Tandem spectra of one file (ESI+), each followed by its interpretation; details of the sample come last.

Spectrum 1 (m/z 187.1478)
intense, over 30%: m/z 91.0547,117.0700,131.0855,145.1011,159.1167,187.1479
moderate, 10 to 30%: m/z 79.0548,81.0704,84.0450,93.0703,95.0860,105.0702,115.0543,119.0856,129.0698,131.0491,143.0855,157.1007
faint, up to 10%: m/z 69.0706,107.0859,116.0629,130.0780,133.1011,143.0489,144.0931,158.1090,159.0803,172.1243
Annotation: Ion formula C14H19+; adduct and structure open. Estimated probability 1.00. CE 27.5.
Annotated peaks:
- 187.1479 C14H19+ precursor
- 159.1167 C12H15+ (loss of C2H4)
- 157.1007 C12H13+ (loss of C2H6)
- 145.1011 C11H13+ (loss of C3H6)
- 143.0855 C11H11+ (loss of C3H8)
- 133.1011 C10H13+ (loss of C4H6)
- 131.0855 C10H11+ (loss of C4H8)
- 129.0698 C10H9+ (loss of C4H10)
- 119.0856 C9H11+ (loss of C5H8)
- 117.0700 C9H9+ (loss of C5H10)
- 115.0543 C9H7+ (loss of C5H12)
- 107.0859 C8H11+ (loss of C6H8)
- 105.0702 C8H9+ (loss of C6H10)
- 95.0860 C7H11+ (loss of C7H8)
- 93.0703 C7H9+ (loss of C7H10)
- 91.0547 C7H7+ (loss of C7H12)
- 81.0704 C6H9+
- 79.0548 C6H7+
- 69.0706 C5H9+

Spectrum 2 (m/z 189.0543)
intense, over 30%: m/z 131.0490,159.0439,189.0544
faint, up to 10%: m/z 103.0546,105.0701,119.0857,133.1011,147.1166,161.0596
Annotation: Ion formula C11H9O3+; adduct and structure open. Estimated probability 1.00. CE 27.5.
Annotated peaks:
- 189.0544 C11H9O3+ precursor
- 161.0596 C10H9O2+ (loss of CO)
- 159.0439 C10H7O2+ (loss of CH2O)
- 131.0490 C9H7O+ (loss of C2H2O2)
- 105.0701 C8H9+ (loss of C3O3)
- 103.0546 C8H7+ (loss of C3H2O3)

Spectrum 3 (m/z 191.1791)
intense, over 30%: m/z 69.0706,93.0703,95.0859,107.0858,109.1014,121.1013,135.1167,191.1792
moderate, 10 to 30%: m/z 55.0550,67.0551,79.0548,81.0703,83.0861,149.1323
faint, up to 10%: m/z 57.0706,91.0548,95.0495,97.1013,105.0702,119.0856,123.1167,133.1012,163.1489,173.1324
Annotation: Ion formula C14H23+; adduct and structure open. Estimated probability 1.00. CE 27.5.
Annotated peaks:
- 191.1792 C14H23+ precursor
- 163.1489 C12H19+ (loss of C2H4)
- 149.1323 C11H17+ (loss of C3H6)
- 135.1167 C10H15+ (loss of C4H8)
- 123.1167 C9H15+ (loss of C5H8)
- 121.1013 C9H13+ (loss of C5H10)
- 119.0856 C9H11+ (loss of C5H12)
- 109.1014 C8H13+ (loss of C6H10)
- 107.0858 C8H11+ (loss of C6H12)
- 105.0702 C8H9+ (loss of C6H14)
- 97.1013 C7H13+ (loss of C7H10)
- 95.0859 C7H11+ (loss of C7H12)
- 93.0703 C7H9+ (loss of C7H14)
- 91.0548 C7H7+
- 83.0861 C6H11+
- 81.0703 C6H9+
- 79.0548 C6H7+
- 69.0706 C5H9+
- 67.0551 C5H7+
- 55.0550 C4H7+

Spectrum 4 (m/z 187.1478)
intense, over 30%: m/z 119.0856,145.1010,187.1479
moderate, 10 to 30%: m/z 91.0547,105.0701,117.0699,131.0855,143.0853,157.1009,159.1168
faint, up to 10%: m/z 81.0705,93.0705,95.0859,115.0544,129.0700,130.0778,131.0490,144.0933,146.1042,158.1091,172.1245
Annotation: Ion formula C14H19+; adduct and structure open. Estimated probability 1.00. CE 27.5.
Annotated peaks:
- 187.1479 C14H19+ precursor
- 159.1168 C12H15+ (loss of C2H4)
- 158.1091 C12H14+•
- 157.1009 C12H13+ (loss of C2H6)
- 145.1010 C11H13+ (loss of C3H6)
- 143.0853 C11H11+ (loss of C3H8)
- 131.0855 C10H11+ (loss of C4H8)
- 119.0856 C9H11+ (loss of C5H8)
- 117.0699 C9H9+ (loss of C5H10)
- 105.0701 C8H9+ (loss of C6H10)
- 95.0859 C7H11+ (loss of C7H8)
- 93.0705 C7H9+ (loss of C7H10)
- 91.0547 C7H7+ (loss of C7H12)
- 81.0705 C6H9+

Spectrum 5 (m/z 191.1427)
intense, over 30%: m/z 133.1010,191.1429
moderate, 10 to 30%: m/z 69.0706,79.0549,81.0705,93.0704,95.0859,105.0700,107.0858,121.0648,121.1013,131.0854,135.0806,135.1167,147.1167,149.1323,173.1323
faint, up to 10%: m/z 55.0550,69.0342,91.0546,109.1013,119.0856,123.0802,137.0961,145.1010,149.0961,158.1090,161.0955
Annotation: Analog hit: Dihydrojasmonic Acid | CCCCCC1C(=O)CCC1CC(=O)O | [M+H-2H2O]+ | delta +14.0157 | +CH2. 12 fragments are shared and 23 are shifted. Ion formula C13H19O+. Reads as one more CH2 (methylated form or homolog). The formula is firmer than the structure. CE 27.5.
Annotated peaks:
- 191.1429 C13H19O+ precursor
- 173.1323 C13H17+ (loss of H2O)
- 158.1090 C12H14+•
- 149.1323 C11H17+ (loss of C2H2O)
- 149.0961 C10H13O+ (loss of C3H6)
- 147.1167 C11H15+ (loss of C2H4O)
- 145.1010 C11H13+ (loss of C2H6O)
- 137.0961 C9H13O+ (loss of C4H6)
- 135.1167 C10H15+ (loss of C3H4O)
- 135.0806 C9H11O+ (loss of C4H8)
- 133.1010 C10H13+ (loss of C3H6O)
- 131.0854 C10H11+ (loss of C3H8O)
- 123.0802 C8H11O+ (loss of C5H8)
- 121.1013 C9H13+ (loss of C4H6O)
- 121.0648 C8H9O+ (loss of C5H10)
- 119.0856 C9H11+ (loss of C4H8O)
- 109.1013 C8H13+ (loss of C5H6O)
- 107.0858 C8H11+ (loss of C5H8O)
- 105.0700 C8H9+ (loss of C5H10O)
- 95.0859 C7H11+ (loss of C6H8O)
- 93.0704 C7H9+ (loss of C6H10O)
- 91.0546 C7H7+
- 81.0705 C6H9+
- 79.0549 C6H7+
- 69.0706 C5H9+
- 69.0342 C4H5O+
- 55.0550 C4H7+

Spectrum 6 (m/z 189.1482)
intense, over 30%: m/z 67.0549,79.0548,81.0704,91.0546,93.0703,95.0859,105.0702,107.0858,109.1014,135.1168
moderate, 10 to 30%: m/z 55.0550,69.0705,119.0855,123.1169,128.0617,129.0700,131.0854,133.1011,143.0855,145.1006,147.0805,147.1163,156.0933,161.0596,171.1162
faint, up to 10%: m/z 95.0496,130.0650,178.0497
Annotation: C10H21O3+; most likely C10H20O3 as [M+H]+. No structure assigned. Estimated probability 0.97. CE 27.5.
Annotated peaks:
- 135.1168 C10H15+ (loss of 3 H2O)
- 123.1169 C9H15+ (loss of CH6O3)
- 119.0855 C9H11+ (loss of CH10O3)
- 109.1014 C8H13+ (loss of C2H8O3)
- 107.0858 C8H11+ (loss of C2H10O3)
- 105.0702 C8H9+ (loss of C2H12O3)
- 95.0859 C7H11+ (loss of C3H10O3)
- 95.0496 C6H7O+ (loss of C4H14O2)
- 93.0703 C7H9+ (loss of C3H12O3)
- 91.0546 C7H7+ (loss of C3H14O3)
- 81.0704 C6H9+
- 79.0548 C6H7+
- 69.0705 C5H9+
- 67.0549 C5H7+
- 55.0550 C4H7+

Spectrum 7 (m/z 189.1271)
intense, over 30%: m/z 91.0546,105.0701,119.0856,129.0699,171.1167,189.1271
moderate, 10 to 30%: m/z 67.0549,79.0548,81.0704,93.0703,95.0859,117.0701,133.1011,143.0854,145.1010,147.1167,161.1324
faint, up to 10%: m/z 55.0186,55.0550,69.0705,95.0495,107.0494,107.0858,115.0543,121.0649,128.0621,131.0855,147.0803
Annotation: Ion formula C13H17O+; adduct and structure open. Estimated probability 1.00. CE 27.5.
Annotated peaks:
- 189.1271 C13H17O+ precursor
- 171.1167 C13H15+ (loss of H2O)
- 161.1324 C12H17+ (loss of CO)
- 147.1167 C11H15+ (loss of C2H2O)
- 147.0803 C10H11O+ (loss of C3H6)
- 145.1010 C11H13+ (loss of C2H4O)
- 143.0854 C11H11+ (loss of C2H6O)
- 133.1011 C10H13+ (loss of C3H4O)
- 131.0855 C10H11+ (loss of C3H6O)
- 129.0699 C10H9+ (loss of C3H8O)
- 121.0649 C8H9O+ (loss of C5H8)
- 119.0856 C9H11+ (loss of C4H6O)
- 117.0701 C9H9+ (loss of C4H8O)
- 115.0543 C9H7+ (loss of C4H10O)
- 107.0858 C8H11+ (loss of C5H6O)
- 107.0494 C7H7O+ (loss of C6H10)
- 105.0701 C8H9+ (loss of C5H8O)
- 95.0859 C7H11+ (loss of C6H6O)
- 93.0703 C7H9+ (loss of C6H8O)
- 91.0546 C7H7+ (loss of C6H10O)
- 81.0704 C6H9+
- 79.0548 C6H7+
- 69.0705 C5H9+
- 67.0549 C5H7+
- 55.0550 C4H7+
- 55.0186 C3H3O+

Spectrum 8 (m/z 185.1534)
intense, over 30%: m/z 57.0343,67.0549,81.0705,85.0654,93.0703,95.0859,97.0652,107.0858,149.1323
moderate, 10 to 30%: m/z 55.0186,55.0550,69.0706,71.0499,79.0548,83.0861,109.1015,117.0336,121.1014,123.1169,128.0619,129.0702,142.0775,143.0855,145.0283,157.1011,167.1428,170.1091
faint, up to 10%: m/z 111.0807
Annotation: C11H21O2+; most likely C11H20O2 as [M+H]+. No structure assigned. Estimated probability 0.93. CE 27.5.
Annotated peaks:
- 167.1428 C11H19O+ (loss of H2O)
- 149.1323 C11H17+ (loss of 2 H2O)
- 123.1169 C9H15+ (loss of C2H6O2)
- 121.1014 C9H13+ (loss of C2H8O2)
- 111.0807 C7H11O+ (loss of C4H10O)
- 109.1015 C8H13+ (loss of C3H8O2)
- 107.0858 C8H11+ (loss of C3H10O2)
- 97.0652 C6H9O+ (loss of C5H12O)
- 95.0859 C7H11+ (loss of C4H10O2)
- 93.0703 C7H9+ (loss of C4H12O2)
- 85.0654 C5H9O+
- 83.0861 C6H11+
- 81.0705 C6H9+
- 79.0548 C6H7+
- 71.0499 C4H7O+
- 69.0706 C5H9+
- 67.0549 C5H7+
- 57.0343 C3H5O+
- 55.0550 C4H7+
- 55.0186 C3H3O+

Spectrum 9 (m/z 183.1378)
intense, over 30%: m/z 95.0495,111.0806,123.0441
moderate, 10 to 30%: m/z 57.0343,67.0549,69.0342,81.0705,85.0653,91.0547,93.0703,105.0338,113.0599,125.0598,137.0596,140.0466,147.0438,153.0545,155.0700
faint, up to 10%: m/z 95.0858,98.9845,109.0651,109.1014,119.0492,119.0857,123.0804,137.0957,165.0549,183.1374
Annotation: C11H19O2+; most likely C11H18O2 as [M+H]+. No structure assigned. Estimated probability 0.92. CE 27.5.
Annotated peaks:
- 183.1374 C11H19O2+ precursor
- 137.0957 C9H13O+ (loss of C2H6O)
- 125.0598 C7H9O2+ (loss of C4H10)
- 123.0804 C8H11O+ (loss of C3H8O)
- 119.0857 C9H11+ (loss of C2H8O2)
- 113.0599 C6H9O2+ (loss of C5H10)
- 111.0806 C7H11O+ (loss of C4H8O)
- 109.1014 C8H13+ (loss of C3H6O2)
- 109.0651 C7H9O+ (loss of C4H10O)
- 95.0858 C7H11+ (loss of C4H8O2)
- 95.0495 C6H7O+ (loss of C5H12O)
- 93.0703 C7H9+ (loss of C4H10O2)
- 91.0547 C7H7+ (loss of C4H12O2)
- 85.0653 C5H9O+ (loss of C6H10O)
- 81.0705 C6H9+
- 69.0342 C4H5O+
- 67.0549 C5H7+
- 57.0343 C3H5O+

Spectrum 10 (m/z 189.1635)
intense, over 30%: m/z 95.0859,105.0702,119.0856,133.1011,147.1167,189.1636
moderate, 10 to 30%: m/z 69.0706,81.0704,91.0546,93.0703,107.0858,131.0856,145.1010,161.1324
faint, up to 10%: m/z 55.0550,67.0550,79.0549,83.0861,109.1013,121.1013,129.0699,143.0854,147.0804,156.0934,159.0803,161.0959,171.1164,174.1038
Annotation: Ion formula C14H21+; adduct and structure open. Estimated probability 1.00. CE 27.5.
Annotated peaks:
- 189.1636 C14H21+ precursor
- 161.1324 C12H17+ (loss of C2H4)
- 147.1167 C11H15+ (loss of C3H6)
- 145.1010 C11H13+ (loss of C3H8)
- 133.1011 C10H13+ (loss of C4H8)
- 131.0856 C10H11+ (loss of C4H10)
- 121.1013 C9H13+ (loss of C5H8)
- 119.0856 C9H11+ (loss of C5H10)
- 109.1013 C8H13+ (loss of C6H8)
- 107.0858 C8H11+ (loss of C6H10)
- 105.0702 C8H9+ (loss of C6H12)
- 95.0859 C7H11+ (loss of C7H10)
- 93.0703 C7H9+ (loss of C7H12)
- 91.0546 C7H7+ (loss of C7H14)
- 83.0861 C6H11+
- 81.0704 C6H9+
- 79.0549 C6H7+
- 69.0706 C5H9+
- 67.0550 C5H7+
- 55.0550 C4H7+

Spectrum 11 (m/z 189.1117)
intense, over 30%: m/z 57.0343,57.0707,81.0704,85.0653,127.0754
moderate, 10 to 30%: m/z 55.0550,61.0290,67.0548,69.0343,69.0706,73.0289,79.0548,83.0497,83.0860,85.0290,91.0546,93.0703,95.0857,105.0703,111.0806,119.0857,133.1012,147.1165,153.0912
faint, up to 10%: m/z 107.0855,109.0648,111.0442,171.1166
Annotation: Ion formula C9H17O4+; adduct and structure open. Estimated probability 0.99. CE 27.5.
Annotated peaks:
- 153.0912 C9H13O2+ (loss of 2 H2O)
- 127.0754 C7H11O2+ (loss of C2H6O2)
- 111.0806 C7H11O+ (loss of C2H6O3)
- 111.0442 C6H7O2+ (loss of C3H10O2)
- 109.0648 C7H9O+ (loss of C2H8O3)
- 107.0855 C8H11+ (loss of CH6O4)
- 105.0703 C8H9+ (loss of CH8O4)
- 95.0857 C7H11+ (loss of C2H6O4)
- 93.0703 C7H9+ (loss of C2H8O4)
- 91.0546 C7H7+ (loss of C2H10O4)
- 85.0653 C5H9O+
- 85.0290 C4H5O2+
- 83.0860 C6H11+
- 83.0497 C5H7O+
- 81.0704 C6H9+
- 79.0548 C6H7+
- 73.0289 C3H5O2+
- 69.0706 C5H9+
- 69.0343 C4H5O+
- 67.0548 C5H7+
- 61.0290 C2H5O2+
- 57.0707 C4H9+
- 57.0343 C3H5O+
- 55.0550 C4H7+

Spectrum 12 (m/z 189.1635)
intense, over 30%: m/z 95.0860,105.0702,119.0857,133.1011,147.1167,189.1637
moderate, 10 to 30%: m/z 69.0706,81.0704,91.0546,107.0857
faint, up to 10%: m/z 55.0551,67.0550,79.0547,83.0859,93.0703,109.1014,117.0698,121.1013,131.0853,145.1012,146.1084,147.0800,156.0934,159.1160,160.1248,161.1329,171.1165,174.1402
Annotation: Ion formula C14H21+; adduct and structure open. Estimated probability 1.00. CE 27.5.
Annotated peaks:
- 189.1637 C14H21+ precursor
- 161.1329 C12H17+ (loss of C2H4)
- 159.1160 C12H15+ (loss of C2H6)
- 147.1167 C11H15+ (loss of C3H6)
- 145.1012 C11H13+ (loss of C3H8)
- 133.1011 C10H13+ (loss of C4H8)
- 131.0853 C10H11+ (loss of C4H10)
- 121.1013 C9H13+ (loss of C5H8)
- 119.0857 C9H11+ (loss of C5H10)
- 117.0698 C9H9+ (loss of C5H12)
- 109.1014 C8H13+ (loss of C6H8)
- 107.0857 C8H11+ (loss of C6H10)
- 105.0702 C8H9+ (loss of C6H12)
- 95.0860 C7H11+ (loss of C7H10)
- 93.0703 C7H9+ (loss of C7H12)
- 91.0546 C7H7+ (loss of C7H14)
- 83.0859 C6H11+
- 81.0704 C6H9+
- 79.0547 C6H7+
- 69.0706 C5H9+
- 67.0550 C5H7+
- 55.0551 C4H7+

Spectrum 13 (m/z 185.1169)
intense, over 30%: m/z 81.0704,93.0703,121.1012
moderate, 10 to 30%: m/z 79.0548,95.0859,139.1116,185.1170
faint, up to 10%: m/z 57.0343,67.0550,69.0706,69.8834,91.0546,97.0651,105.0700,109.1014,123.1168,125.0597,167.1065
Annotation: C10H17O3+; most likely C10H16O3 as [M+H]+. No structure assigned. Estimated probability 0.91. CE 27.5.
Annotated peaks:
- 185.1170 C10H17O3+ precursor
- 167.1065 C10H15O2+ (loss of H2O)
- 139.1116 C9H15O+ (loss of CH2O2)
- 125.0597 C7H9O2+ (loss of C3H8O)
- 123.1168 C9H15+ (loss of CH2O3)
- 121.1012 C9H13+ (loss of CH2O2 + H2O)
- 109.1014 C8H13+ (loss of C2H4O3)
- 105.0700 C8H9+ (loss of C2H8O3)
- 95.0859 C7H11+ (loss of C3H6O3)
- 93.0703 C7H9+ (loss of C3H8O3)
- 91.0546 C7H7+ (loss of C3H10O3)
- 81.0704 C6H9+
- 79.0548 C6H7+
- 69.0706 C5H9+
- 67.0550 C5H7+

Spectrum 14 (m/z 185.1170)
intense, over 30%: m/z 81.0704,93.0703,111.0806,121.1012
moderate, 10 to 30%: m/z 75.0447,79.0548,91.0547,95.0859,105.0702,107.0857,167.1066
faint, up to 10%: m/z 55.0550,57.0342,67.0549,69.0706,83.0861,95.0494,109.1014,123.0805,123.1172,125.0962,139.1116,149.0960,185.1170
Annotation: Ion formula C10H17O3+; adduct and structure open. Estimated probability 1.00. CE 27.5.
Annotated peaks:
- 185.1170 C10H17O3+ precursor
- 167.1066 C10H15O2+ (loss of H2O)
- 149.0960 C10H13O+ (loss of 2 H2O)
- 139.1116 C9H15O+ (loss of CH2O2)
- 123.0805 C8H11O+ (loss of C2H6O2)
- 121.1012 C9H13+ (loss of CH2O2 + H2O)
- 111.0806 C7H11O+ (loss of C3H6O2)
- 109.1014 C8H13+ (loss of C2H4O3)
- 107.0857 C8H11+ (loss of C2H6O3)
- 105.0702 C8H9+ (loss of C2H8O3)
- 95.0859 C7H11+ (loss of C3H6O3)
- 93.0703 C7H9+ (loss of C3H8O3)
- 91.0547 C7H7+ (loss of C3H10O3)
- 81.0704 C6H9+
- 79.0548 C6H7+
- 75.0447 C3H7O2+
- 69.0706 C5H9+
- 67.0549 C5H7+
- 57.0342 C3H5O+
- 55.0550 C4H7+

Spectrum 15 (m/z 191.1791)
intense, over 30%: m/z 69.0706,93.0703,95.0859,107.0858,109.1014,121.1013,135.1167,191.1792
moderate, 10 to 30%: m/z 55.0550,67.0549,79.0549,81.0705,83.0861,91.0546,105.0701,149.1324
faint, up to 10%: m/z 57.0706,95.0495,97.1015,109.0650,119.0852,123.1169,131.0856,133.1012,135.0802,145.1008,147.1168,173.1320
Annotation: Ion formula C14H23+; adduct and structure open. Estimated probability 1.00. CE 27.5.
Annotated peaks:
- 191.1792 C14H23+ precursor
- 149.1324 C11H17+ (loss of C3H6)
- 147.1168 C11H15+ (loss of C3H8)
- 135.1167 C10H15+ (loss of C4H8)
- 133.1012 C10H13+ (loss of C4H10)
- 123.1169 C9H15+ (loss of C5H8)
- 121.1013 C9H13+ (loss of C5H10)
- 119.0852 C9H11+ (loss of C5H12)
- 109.1014 C8H13+ (loss of C6H10)
- 107.0858 C8H11+ (loss of C6H12)
- 105.0701 C8H9+ (loss of C6H14)
- 97.1015 C7H13+ (loss of C7H10)
- 95.0859 C7H11+ (loss of C7H12)
- 93.0703 C7H9+ (loss of C7H14)
- 91.0546 C7H7+
- 83.0861 C6H11+
- 81.0705 C6H9+
- 79.0549 C6H7+
- 69.0706 C5H9+
- 67.0549 C5H7+
- 57.0706 C4H9+
- 55.0550 C4H7+

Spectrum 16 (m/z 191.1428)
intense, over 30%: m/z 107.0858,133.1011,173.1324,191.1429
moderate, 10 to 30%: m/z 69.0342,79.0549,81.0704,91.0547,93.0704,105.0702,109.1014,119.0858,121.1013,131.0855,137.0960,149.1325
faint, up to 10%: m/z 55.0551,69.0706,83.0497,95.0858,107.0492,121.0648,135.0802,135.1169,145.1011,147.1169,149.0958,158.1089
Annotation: Ion formula C13H19O+; adduct and structure open. Estimated probability 1.00. CE 27.5.
Annotated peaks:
- 191.1429 C13H19O+ precursor
- 173.1324 C13H17+ (loss of H2O)
- 149.1325 C11H17+ (loss of C2H2O)
- 149.0958 C10H13O+ (loss of C3H6)
- 147.1169 C11H15+ (loss of C2H4O)
- 145.1011 C11H13+ (loss of C2H6O)
- 137.0960 C9H13O+ (loss of C4H6)
- 135.1169 C10H15+ (loss of C3H4O)
- 135.0802 C9H11O+ (loss of C4H8)
- 133.1011 C10H13+ (loss of C3H6O)
- 131.0855 C10H11+ (loss of C3H8O)
- 121.1013 C9H13+ (loss of C4H6O)
- 121.0648 C8H9O+ (loss of C5H10)
- 119.0858 C9H11+ (loss of C4H8O)
- 109.1014 C8H13+ (loss of C5H6O)
- 107.0858 C8H11+ (loss of C5H8O)
- 107.0492 C7H7O+ (loss of C6H12)
- 105.0702 C8H9+ (loss of C5H10O)
- 95.0858 C7H11+ (loss of C6H8O)
- 93.0704 C7H9+ (loss of C6H10O)
- 91.0547 C7H7+
- 83.0497 C5H7O+
- 81.0704 C6H9+
- 79.0549 C6H7+
- 69.0706 C5H9+
- 69.0342 C4H5O+
- 55.0551 C4H7+

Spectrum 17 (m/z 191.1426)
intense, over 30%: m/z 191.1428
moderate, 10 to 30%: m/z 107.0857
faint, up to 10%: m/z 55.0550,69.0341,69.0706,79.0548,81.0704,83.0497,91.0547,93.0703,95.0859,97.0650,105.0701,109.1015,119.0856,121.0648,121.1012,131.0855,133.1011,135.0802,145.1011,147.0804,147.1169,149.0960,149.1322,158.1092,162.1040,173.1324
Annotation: Ion formula C13H19O+; adduct and structure open. Estimated probability 1.00. CE 27.5.
Annotated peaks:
- 191.1428 C13H19O+ precursor
- 173.1324 C13H17+ (loss of H2O)
- 162.1040 C11H14O+•
- 158.1092 C12H14+•
- 149.1322 C11H17+ (loss of C2H2O)
- 149.0960 C10H13O+ (loss of C3H6)
- 147.1169 C11H15+ (loss of C2H4O)
- 147.0804 C10H11O+ (loss of C3H8)
- 145.1011 C11H13+ (loss of C2H6O)
- 135.0802 C9H11O+ (loss of C4H8)
- 133.1011 C10H13+ (loss of C3H6O)
- 131.0855 C10H11+ (loss of C3H8O)
- 121.1012 C9H13+ (loss of C4H6O)
- 121.0648 C8H9O+ (loss of C5H10)
- 119.0856 C9H11+ (loss of C4H8O)
- 109.1015 C8H13+ (loss of C5H6O)
- 107.0857 C8H11+ (loss of C5H8O)
- 105.0701 C8H9+ (loss of C5H10O)
- 97.0650 C6H9O+ (loss of C7H10)
- 95.0859 C7H11+ (loss of C6H8O)
- 93.0703 C7H9+ (loss of C6H10O)
- 91.0547 C7H7+
- 83.0497 C5H7O+
- 81.0704 C6H9+
- 79.0548 C6H7+
- 69.0706 C5H9+
- 69.0341 C4H5O+
- 55.0550 C4H7+

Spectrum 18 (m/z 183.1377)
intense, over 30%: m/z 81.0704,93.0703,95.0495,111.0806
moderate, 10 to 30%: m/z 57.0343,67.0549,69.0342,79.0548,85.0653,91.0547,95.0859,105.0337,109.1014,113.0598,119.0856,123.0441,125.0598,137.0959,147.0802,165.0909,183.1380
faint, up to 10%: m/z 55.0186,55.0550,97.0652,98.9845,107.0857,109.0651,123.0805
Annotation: Ion formula C11H19O2+; adduct and structure open. Estimated probability 1.00. CE 27.5.
Annotated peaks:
- 183.1380 C11H19O2+ precursor
- 137.0959 C9H13O+ (loss of C2H6O)
- 125.0598 C7H9O2+ (loss of C4H10)
- 123.0805 C8H11O+ (loss of C3H8O)
- 119.0856 C9H11+ (loss of C2H8O2)
- 113.0598 C6H9O2+ (loss of C5H10)
- 111.0806 C7H11O+ (loss of C4H8O)
- 109.1014 C8H13+ (loss of C3H6O2)
- 109.0651 C7H9O+ (loss of C4H10O)
- 107.0857 C8H11+ (loss of C3H8O2)
- 97.0652 C6H9O+ (loss of C5H10O)
- 95.0859 C7H11+ (loss of C4H8O2)
- 95.0495 C6H7O+ (loss of C5H12O)
- 93.0703 C7H9+ (loss of C4H10O2)
- 91.0547 C7H7+ (loss of C4H12O2)
- 85.0653 C5H9O+ (loss of C6H10O)
- 81.0704 C6H9+
- 79.0548 C6H7+
- 69.0342 C4H5O+
- 67.0549 C5H7+
- 57.0343 C3H5O+
- 55.0550 C4H7+
- 55.0186 C3H3O+

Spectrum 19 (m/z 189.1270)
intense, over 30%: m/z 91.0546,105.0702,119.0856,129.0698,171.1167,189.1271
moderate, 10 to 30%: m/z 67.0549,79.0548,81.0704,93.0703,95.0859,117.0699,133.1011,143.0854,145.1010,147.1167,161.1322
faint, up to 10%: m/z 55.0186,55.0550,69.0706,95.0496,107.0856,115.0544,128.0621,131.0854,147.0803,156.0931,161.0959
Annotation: Ion formula C13H17O+; adduct and structure open. Estimated probability 1.00. CE 27.5.
Annotated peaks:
- 189.1271 C13H17O+ precursor
- 171.1167 C13H15+ (loss of H2O)
- 161.1322 C12H17+ (loss of CO)
- 161.0959 C11H13O+ (loss of C2H4)
- 147.1167 C11H15+ (loss of C2H2O)
- 147.0803 C10H11O+ (loss of C3H6)
- 145.1010 C11H13+ (loss of C2H4O)
- 143.0854 C11H11+ (loss of C2H6O)
- 133.1011 C10H13+ (loss of C3H4O)
- 131.0854 C10H11+ (loss of C3H6O)
- 129.0698 C10H9+ (loss of C3H8O)
- 128.0621 C10H8+•
- 119.0856 C9H11+ (loss of C4H6O)
- 117.0699 C9H9+ (loss of C4H8O)
- 115.0544 C9H7+ (loss of C4H10O)
- 107.0856 C8H11+ (loss of C5H6O)
- 105.0702 C8H9+ (loss of C5H8O)
- 95.0859 C7H11+ (loss of C6H6O)
- 95.0496 C6H7O+ (loss of C7H10)
- 93.0703 C7H9+ (loss of C6H8O)
- 91.0546 C7H7+ (loss of C6H10O)
- 81.0704 C6H9+
- 79.0548 C6H7+
- 69.0706 C5H9+
- 67.0549 C5H7+
- 55.0550 C4H7+
- 55.0186 C3H3O+

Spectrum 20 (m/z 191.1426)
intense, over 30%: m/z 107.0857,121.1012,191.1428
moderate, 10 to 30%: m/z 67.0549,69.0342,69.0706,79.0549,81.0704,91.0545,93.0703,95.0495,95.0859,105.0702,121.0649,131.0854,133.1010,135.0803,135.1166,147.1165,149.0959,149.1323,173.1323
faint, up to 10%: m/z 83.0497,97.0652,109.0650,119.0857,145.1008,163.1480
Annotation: Level 3: related to the [M+H-2H2O]+ ion of Dihydrojasmonic Acid, CCCCCC1C(=O)CCC1CC(=O)O, with +CH2 (+14.0157 Da). 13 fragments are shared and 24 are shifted. That gives C13H19O+. Most simply one more CH2 (methylated form or homolog), position undetermined. The formula is firmer than the structure. CE 27.5.
Annotated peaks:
- 191.1428 C13H19O+ precursor
- 173.1323 C13H17+ (loss of H2O)
- 163.1480 C12H19+ (loss of CO)
- 149.1323 C11H17+ (loss of C2H2O)
- 149.0959 C10H13O+ (loss of C3H6)
- 147.1165 C11H15+ (loss of C2H4O)
- 145.1008 C11H13+ (loss of C2H6O)
- 135.1166 C10H15+ (loss of C3H4O)
- 135.0803 C9H11O+ (loss of C4H8)
- 133.1010 C10H13+ (loss of C3H6O)
- 131.0854 C10H11+ (loss of C3H8O)
- 121.1012 C9H13+ (loss of C4H6O)
- 121.0649 C8H9O+ (loss of C5H10)
- 119.0857 C9H11+ (loss of C4H8O)
- 109.0650 C7H9O+ (loss of C6H10)
- 107.0857 C8H11+ (loss of C5H8O)
- 105.0702 C8H9+ (loss of C5H10O)
- 97.0652 C6H9O+ (loss of C7H10)
- 95.0859 C7H11+ (loss of C6H8O)
- 95.0495 C6H7O+ (loss of C7H12)
- 93.0703 C7H9+ (loss of C6H10O)
- 91.0545 C7H7+
- 83.0497 C5H7O+
- 81.0704 C6H9+
- 79.0549 C6H7+
- 69.0706 C5H9+
- 69.0342 C4H5O+
- 67.0549 C5H7+

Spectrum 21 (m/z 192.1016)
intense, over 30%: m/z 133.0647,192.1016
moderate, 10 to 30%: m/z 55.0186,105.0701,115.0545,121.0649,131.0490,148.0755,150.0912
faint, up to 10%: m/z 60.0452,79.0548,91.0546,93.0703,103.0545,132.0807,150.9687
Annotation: Ion formula C11H14NO2+; adduct and structure open. Estimated probability 0.95. CE 27.5.
Annotated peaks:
- 192.1016 C11H14NO2+ precursor
- 150.0912 C9H12NO+ (loss of C2H2O)
- 148.0755 C9H10NO+ (loss of C2H4O)
- 133.0647 C9H9O+ (loss of C2H5NO)
- 132.0807 C9H10N+ (loss of C2H4O2)
- 131.0490 C9H7O+ (loss of C2H7NO)
- 121.0649 C8H9O+ (loss of C3H5NO)
- 115.0545 C9H7+ (loss of C2H7NO2)
- 105.0701 C8H9+ (loss of C3H5NO2)
- 103.0545 C8H7+ (loss of C3H7NO2)
- 91.0546 C7H7+
- 79.0548 C6H7+
- 60.0452 C2H6NO+
- 55.0186 C3H3O+

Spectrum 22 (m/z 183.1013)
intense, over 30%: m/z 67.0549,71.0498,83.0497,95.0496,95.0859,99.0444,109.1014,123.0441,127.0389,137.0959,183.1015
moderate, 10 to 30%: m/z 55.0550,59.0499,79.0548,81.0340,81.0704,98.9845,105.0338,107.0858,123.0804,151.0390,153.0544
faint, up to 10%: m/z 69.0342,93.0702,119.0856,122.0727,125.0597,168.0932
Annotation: Ion formula C10H15O3+; adduct and structure open. Estimated probability 1.00. CE 27.5.
Annotated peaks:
- 183.1015 C10H15O3+ precursor
- 153.0544 C8H9O3+ (loss of C2H6)
- 137.0959 C9H13O+ (loss of CH2O2)
- 127.0389 C6H7O3+ (loss of C4H8)
- 125.0597 C7H9O2+ (loss of C3H6O)
- 123.0804 C8H11O+ (loss of C2H4O2)
- 123.0441 C7H7O2+ (loss of C3H8O)
- 119.0856 C9H11+ (loss of CH2O2 + H2O)
- 109.1014 C8H13+ (loss of C2H2O3)
- 107.0858 C8H11+ (loss of C2H4O3)
- 105.0338 C7H5O+ (loss of C3H10O2)
- 99.0444 C5H7O2+ (loss of C5H8O)
- 95.0859 C7H11+ (loss of C3H4O3)
- 95.0496 C6H7O+ (loss of C4H8O2)
- 93.0702 C7H9+ (loss of C3H6O3)
- 83.0497 C5H7O+
- 81.0704 C6H9+
- 81.0340 C5H5O+
- 79.0548 C6H7+
- 71.0498 C4H7O+
- 69.0342 C4H5O+
- 67.0549 C5H7+
- 59.0499 C3H7O+
- 55.0550 C4H7+

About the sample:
Source given for the study: Catalpa ovata
Acquired on: Q Exactive
Data set: Reference metabolome of Catalpa ovata, several tissues, redundant spectra removed
